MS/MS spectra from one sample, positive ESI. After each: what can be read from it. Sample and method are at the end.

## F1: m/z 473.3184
VS [over 50%]: m/z 249.0668 [C13H14O3P+], 361.1940 [C21H30O3P+ loss of C8H16], 417.2549 [C25H38O3P+ loss of C4H8], 473.3189 [C29H46O3P+ (precursor)]
S [20 to 50%]: m/z 305.1306 [C17H22O3P+ loss of C12H24], 362.1981
M [5 to 20%]: m/z 173.0365 [C7H10O3P+], 306.1325, 418.2616 [C25H39O3P+•], 471.3281
ID: C29H46O3P+; most likely C29H45O3P as [M+H]+. No structure assigned. Confidence 0.93. Elutes at 502 s.
Possible structures for C29H45O3P [M+H]+ (probability): CC(C)(C)c1ccc(OP(C)(=O)Oc2ccc(C(C)(C)C)cc2C(C)(C)C)c(C(C)(C)C)c1, p=0.25; bis(2,4-ditert-butylphenyl) methyl phosphite, COP(Oc1ccc(C(C)(C)C)cc1C(C)(C)C)Oc1ccc(C(C)(C)C)cc1C(C)(C)C, p=0.14; Cc1cc(C(C)(C)C)c(OP(O)Oc2ccc(C(C)(C)C)cc2C(C)(C)C)c(C(C)(C)C)c1, p=0.11; none of these, p=0.50

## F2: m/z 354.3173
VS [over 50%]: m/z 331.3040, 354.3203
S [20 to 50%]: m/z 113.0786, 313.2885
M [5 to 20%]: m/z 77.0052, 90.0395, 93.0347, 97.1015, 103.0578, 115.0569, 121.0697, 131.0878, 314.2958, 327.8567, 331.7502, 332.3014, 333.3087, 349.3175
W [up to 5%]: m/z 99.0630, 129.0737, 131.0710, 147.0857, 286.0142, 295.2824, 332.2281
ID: Unassigned. Elutes at 473 s.

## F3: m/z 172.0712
VS [over 50%]: m/z 130.0607 [C4H8N3O2+ loss of C2H2O], 172.0708 [C6H10N3O3+ (precursor)]
M [5 to 20%]: m/z 131.0586, 144.1017
ID: C6H10N3O3+; most likely C6H9N3O3 as [M+H]+. No structure assigned. Confidence 0.90. Elutes at 544 s.

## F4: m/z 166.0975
VS [over 50%]: m/z 166.0971 [C8H12N3O+ (precursor)]
S [20 to 50%]: m/z 124.0870 [C6H10N3+ loss of C2H2O]
W [up to 5%]: m/z 84.0439 [C4H6NO+ loss of C4H6N2], 85.0387 [C3H5N2O+ loss of C5H7N], 125.0731
ID: C8H12N3O+; most likely C8H11N3O as [M+H]+. No structure assigned. Likely class: Organonitrogen compounds. Confidence 0.97. Elutes at 556 s.
Possible structures for C8H11N3O [M+H]+ (probability): N-(4,6-dimethylpyrimidin-2-yl)acetamide, CC(=O)Nc1nc(C)cc(C)n1, p=0.05; N-(2,5-dimethylpyrimidin-4-yl)acetamide, CC(=O)Nc1nc(C)ncc1C (in silico), p=0.05; none of these, p=0.90

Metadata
Organism: Homo sapiens
Mass spectrometer: maXis impact HD
Sample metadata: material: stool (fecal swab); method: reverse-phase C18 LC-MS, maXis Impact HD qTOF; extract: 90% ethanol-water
Title: American Gut Phase 1 - Metabolomics
Tags: human, stool, fecal, metabolome
